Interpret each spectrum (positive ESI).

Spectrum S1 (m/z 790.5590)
184.0743 100 = C5H15NO4P+, 790.5587 25 = C42H81NO10P+ (precursor), 125.0003 9 = C2H6O4P+, 772.5538 8 = C42H79NO9P+ (H2O lost), 185.0789 5, 773.5571 5, 166.0638 2, 774.5547 2, 86.0962 2
-> Likely formula C42H80NO10P ([M+H]+, ion C42H81NO10P+). Estimated probability 0.93. It comes off at 639 s.

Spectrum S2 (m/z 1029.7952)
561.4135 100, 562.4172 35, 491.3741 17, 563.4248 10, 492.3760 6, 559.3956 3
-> Unknown. It comes off at 639 s.

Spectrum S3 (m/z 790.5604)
184.0741 100 = C5H15NO4P+, 790.5613 26 = C42H81NO10P+ (precursor), 125.0006 8 = C2H6O4P+, 772.5505 7 = C42H79NO9P+ (H2O lost), 185.0775 7, 773.5569 4, 774.5671 2, 104.1084 2
-> Likely formula C42H80NO10P ([M+H]+, ion C42H81NO10P+). Class: Glycerophospholipids. Estimated probability 0.92. It comes off at 641 s.

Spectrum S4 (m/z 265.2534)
265.2541 100 = C18H33O+ (precursor), 247.2433 36 = C18H31+ (H2O lost), 81.0694 24 = C6H9+, 248.2507 18, 109.1007 16 = C8H13+, 149.1344 14, 163.1473 13, 97.1007 13 = C7H13+, 83.0858 12 = C6H11+, 95.0859 12 = C7H11+
-> Ion formula C18H33O+; adduct and structure open. Estimated probability 1.00. It comes off at 643 s.

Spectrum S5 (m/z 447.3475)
447.3485 100 = C28H47O4+ (precursor), 403.3584 26 = C27H47O2+ (CO2 lost), 429.3376 17 = C28H45O3+ (H2O lost), 411.3277 14 = C28H43O2+ (2 H2O lost), 431.3508 11, 413.3368 11, 119.0853 10 = C9H11+, 404.3590 7, 401.3435 6 = C27H45O2+ (CH2O2 lost), 319.2663 6 = C21H35O2+
-> Ion formula C28H47O4+; adduct and structure open. Estimated probability 0.99. It comes off at 643 s.

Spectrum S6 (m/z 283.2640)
247.2428 100 = C18H31+ (2 H2O lost), 265.2537 96 = C18H33O+ (H2O lost), 139.1125 43 = C9H15O+, 149.1333 42 = C11H17+, 85.1017 41 = C6H13+, 135.1172 37 = C10H15+, 97.1017 35 = C7H13+, 125.0963 33 = C8H13O+, 181.1595 33 = C12H21O+, 83.0865 33 = C6H11+
-> Ion formula C18H35O2+; adduct and structure open. Estimated probability 1.00. It comes off at 644 s.

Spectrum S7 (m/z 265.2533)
265.2541 100 = C18H33O+ (precursor), 247.2430 30 = C18H31+ (H2O lost), 95.0867 11 = C7H11+, 83.0859 10 = C6H11+, 81.0707 10 = C6H9+, 149.1341 8 = C11H17+, 135.1185 7 = C10H15+, 97.1015 7 = C7H13+, 121.1018 7 = C9H13+, 248.2471 6
-> Ion formula C18H33O+; adduct and structure open. Class: Fatty Acyls. Estimated probability 1.00. It comes off at 644 s.

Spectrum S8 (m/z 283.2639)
265.2532 100 = C18H33O+ (H2O lost), 247.2431 99 = C18H31+ (2 H2O lost), 85.1010 44 = C6H13+, 83.0860 44 = C6H11+, 139.1122 41 = C9H15O+, 153.1281 41 = C10H17O+, 97.1013 40 = C7H13+, 149.1331 37 = C11H17+, 125.0964 37 = C8H13O+, 95.0859 33 = C7H11+
-> Ion formula C18H35O2+; adduct and structure open. Estimated probability 1.00. It comes off at 645 s.

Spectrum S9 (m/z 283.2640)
265.2551 100 = C18H33O+ (H2O lost), 247.2433 99 = C18H31+ (2 H2O lost), 135.1180 43 = C10H15+, 149.1335 43 = C11H17+, 83.0862 38 = C6H11+, 153.1289 38 = C10H17O+, 85.1021 36 = C6H13+, 163.1496 34, 95.0856 34 = C7H11+, 139.1129 33 = C9H15O+
-> Ion formula C18H35O2+; adduct and structure open. Estimated probability 1.00. It comes off at 646 s.

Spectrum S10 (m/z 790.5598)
184.0742 100 = C5H15NO4P+, 790.5599 38 = C42H81NO10P+ (precursor), 125.0000 6 = C2H6O4P+, 185.0775 6, 772.5470 6, 86.0971 3, 773.5527 3
-> Likely formula C42H80NO10P ([M+H]+, ion C42H81NO10P+). Estimated probability 0.94. It comes off at 646 s.

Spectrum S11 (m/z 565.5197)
265.2538 100 = C18H33O+, 563.4286 51, 283.2641 51 = C18H35O2+, 247.2437 24 = C18H31+, 266.2578 17, 339.2513 14, 529.4997 13 = C36H65O2+ (2 H2O lost), 135.1170 12 = C10H15+, 97.1020 10 = C7H13+, 562.4188 10
-> Ion formula C36H69O4+; adduct and structure open. Estimated probability 1.00. It comes off at 647 s.

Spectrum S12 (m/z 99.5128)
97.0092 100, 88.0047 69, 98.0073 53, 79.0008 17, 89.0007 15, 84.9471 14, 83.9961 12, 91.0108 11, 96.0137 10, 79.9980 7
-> Unknown. It comes off at 659 s.

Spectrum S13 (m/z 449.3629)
449.3631 100 = C28H49O4+ (precursor), 431.3524 90 = C28H47O3+ (H2O lost), 403.3568 76 = C27H47O2+ (CH2O2 lost), 413.3445 55 = C28H45O2+ (2 H2O lost), 415.3549 53, 279.2334 34 = C18H31O2+, 432.3616 29 = C28H48O3+•, 131.0863 28 = C10H11+, 81.0712 25 = C6H9+, 95.0842 24
-> Ion formula C28H49O4+; adduct and structure open. Estimated probability 0.98. It comes off at 659 s.

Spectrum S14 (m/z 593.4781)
575.4686 100 = C36H63O5+ (H2O lost), 557.4573 74 = C36H61O4+ (2 H2O lost), 279.2335 58 = C18H31O2+, 576.4742 40, 435.3488 28 = C27H47O4+, 389.3426 28 = C26H45O2+, 558.4564 25, 403.3602 21 = C27H47O2+, 95.0862 16 = C7H11+, 591.4619 16
-> Ion formula C36H65O6+; adduct and structure open. Estimated probability 0.95. It comes off at 663 s.

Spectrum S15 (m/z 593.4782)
575.4674 100 = C36H63O5+ (H2O lost), 557.4570 67 = C36H61O4+ (2 H2O lost), 279.2339 63 = C18H31O2+, 576.4725 37, 435.3474 28 = C27H47O4+, 558.4632 27, 389.3413 26 = C26H45O2+, 577.4798 25, 81.0713 20, 95.0862 19 = C7H11+
-> Ion formula C36H65O6+; adduct and structure open. Estimated probability 0.95. It comes off at 665 s.

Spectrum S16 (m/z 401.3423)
401.3435 100 = C27H45O2+ (precursor), 383.3324 30 = C27H43O+ (H2O lost), 97.0652 11 = C6H9O+, 177.1275 10 = C12H17O+, 184.0759 8, 149.0958 6 = C10H13O+, 365.3244 6, 157.1017 6 = C12H13+, 119.0868 5 = C9H11+, 271.2128 3
-> Ion formula C27H45O2+; adduct and structure open. Estimated probability 1.00. It comes off at 666 s.

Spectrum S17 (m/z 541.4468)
505.4283 100 = C32H57O4+ (2 H2O lost), 281.2497 82 = C18H33O2+, 299.2594 61 = C18H35O3+, 263.2365 39 = C18H31O+, 506.4306 29, 245.2281 22 = C18H29+, 83.0850 21 = C6H11+, 523.4351 18 = C32H59O5+ (H2O lost), 487.4096 18, 95.0863 17 = C7H11+
-> Likely formula C32H60O6 ([M+H]+, ion C32H61O6+). Estimated probability 0.75. It comes off at 668 s.

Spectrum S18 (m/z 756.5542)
184.0738 100 = C5H15NO4P+, 756.5572 27 = C42H79NO8P+ (precursor), 125.0000 10 = C2H6O4P+, 738.5412 4, 185.0775 4, 742.5413 4, 86.0958 3, 740.5657 3, 186.0798 2
-> phosphatidylcholine; PC 34:3; C42H78NO8P; [M+H]+. Sum composition; the individual chains are not resolved. It comes off at 674 s.

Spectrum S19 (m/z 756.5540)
184.0742 100 = C5H15NO4P+, 756.5542 27 = C42H79NO8P+ (precursor), 125.0001 8 = C2H6O4P+, 185.0762 7
-> phosphatidylcholine; PC 34:3; C42H78NO8P; [M+H]+. It comes off at 676 s.

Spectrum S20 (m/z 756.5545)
184.0744 100 = C5H15NO4P+, 756.5552 33 = C42H79NO8P+ (precursor), 124.9995 8 = C2H6O4P+, 185.0774 4, 86.0957 3
-> Lipid: PC 34:3 (C42H78NO8P, [M+H]+). It comes off at 677 s.

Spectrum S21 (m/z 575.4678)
557.4571 100 = C36H61O4+ (H2O lost), 558.4637 50 = C36H62O4+•, 279.2339 49 = C18H31O2+, 575.4712 46 = C36H63O5+ (precursor), 559.4735 45, 573.4510 36, 461.3651 31 = C29H49O4+, 81.0698 19 = C6H9+, 173.1311 18, 462.3672 18
-> Best ion formula, uncertain: C36H63O5+. Estimated probability 0.80. It comes off at 677 s.

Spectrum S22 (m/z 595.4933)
577.4835 100 = C36H65O5+ (H2O lost), 559.4722 67 = C36H63O4+ (2 H2O lost), 575.4714 48, 578.4861 46, 279.2330 39 = C18H31O2+, 557.4553 37, 203.1287 36 = C10H19O4+, 435.3483 33 = C27H47O4+, 375.3633 30 = C26H47O+, 561.4894 28
-> Ion formula C36H67O6+; adduct and structure open. Estimated probability 0.91. It comes off at 679 s.

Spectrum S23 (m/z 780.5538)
184.0738 100 = C5H15NO4P+, 758.5613 42, 185.0778 27, 759.5652 17, 186.0790 13, 125.0006 8 = C2H6O4P+, 780.5568 4 = C44H79NO8P+ (precursor), 86.0981 3, 776.5726 3, 693.9910 2
-> [M+H]+ of PC 36:5, C44H78NO8P (rule-based lipid annotation). It comes off at 690 s.

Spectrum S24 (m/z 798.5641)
184.0739 100 = C5H15NO4P+, 780.5542 23 = C44H79NO8P+ (H2O lost), 781.5593 13, 125.0002 6 = C2H6O4P+, 782.5634 6, 185.0771 5, 796.5461 5, 86.0968 3, 798.5606 2 = C44H81NO9P+ (precursor), 613.4786 2
-> [M+H]+ of PC 36:4;O, C44H80NO9P. Estimated probability 0.94. It comes off at 693 s.

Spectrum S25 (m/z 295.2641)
263.2387 100 = C18H31O+ (CH4O lost), 83.0864 60 = C6H11+, 245.2270 53 = C18H29+ (CH6O2 lost), 97.1024 53 = C7H13+, 95.0848 43, 279.2353 39, 264.2413 36, 109.1007 36 = C8H13+, 81.0710 32 = C6H9+, 179.1790 30
-> Ion formula C19H35O2+; adduct and structure open. Estimated probability 1.00. It comes off at 693 s.

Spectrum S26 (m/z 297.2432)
279.2342 100 = C18H31O2+ (H2O lost), 95.0863 33 = C7H11+, 97.1009 31 = C7H13+, 135.1168 29 = C10H15+, 81.0698 29 = C6H9+, 109.1011 27 = C8H13+, 123.1174 24 = C9H15+, 261.2194 23, 263.2417 22, 280.2316 21
-> Ion formula C18H33O3+; adduct and structure open. Class: Fatty Acyls. Estimated probability 1.00. It comes off at 695 s.

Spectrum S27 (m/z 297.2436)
279.2324 100 = C18H31O2+ (H2O lost), 81.0707 83 = C6H9+, 297.2452 66 = C18H33O3+ (precursor), 280.2336 48, 137.1322 40 = C10H17+, 135.1174 36 = C10H15+, 83.0861 35 = C6H11+, 109.1031 27, 95.0864 26 = C7H11+, 97.1034 24
-> Ion formula C18H33O3+; adduct and structure open. Estimated probability 1.00. It comes off at 696 s.

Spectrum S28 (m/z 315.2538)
279.2326 100 = C18H31O2+ (2 H2O lost), 81.0707 23 = C6H9+, 95.0863 22 = C7H11+, 280.2398 20, 173.1166 15, 261.2235 14 = C18H29O+ (3 H2O lost), 93.0701 13 = C7H9+, 83.0871 13, 97.1005 12, 109.1036 11
-> Ion formula C18H35O4+; adduct and structure open. Estimated probability 1.00. It comes off at 698 s.

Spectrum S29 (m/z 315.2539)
279.2330 100 = C18H31O2+ (2 H2O lost), 280.2368 33, 95.0860 30 = C7H11+, 81.0693 29 = C6H9+, 121.1014 20 = C9H13+, 261.2209 20, 107.0858 17 = C8H11+, 123.1172 16 = C9H15+, 133.1006 15, 97.1010 14 = C7H13+
-> Ion formula C18H35O4+; adduct and structure open. Estimated probability 1.00. It comes off at 699 s.

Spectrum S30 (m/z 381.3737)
83.0863 100 = C6H11+, 363.3646 97 = C25H47O+ (H2O lost), 345.3522 84 = C25H45+ (2 H2O lost), 85.1019 65 = C6H13+, 121.1029 51, 109.1003 43, 95.0869 36 = C7H11+, 135.1144 36, 149.1310 36, 233.2230 34
-> Ion formula C25H49O2+; adduct and structure open. Estimated probability 0.95. It comes off at 701 s.
Chance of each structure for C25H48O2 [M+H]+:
- 0.04 4-(2-octadecylcyclopropyl)butanoic acid, CCCCCCCCCCCCCCCCCCC1CC1CCCC(=O)O
- 0.96 not listed

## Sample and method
Species: Homo sapiens
Acquired on: maXis 4G
Preparation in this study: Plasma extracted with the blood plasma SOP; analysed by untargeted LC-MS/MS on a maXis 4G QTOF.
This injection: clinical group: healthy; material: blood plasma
Dataset: Nobel twin study blood plasma
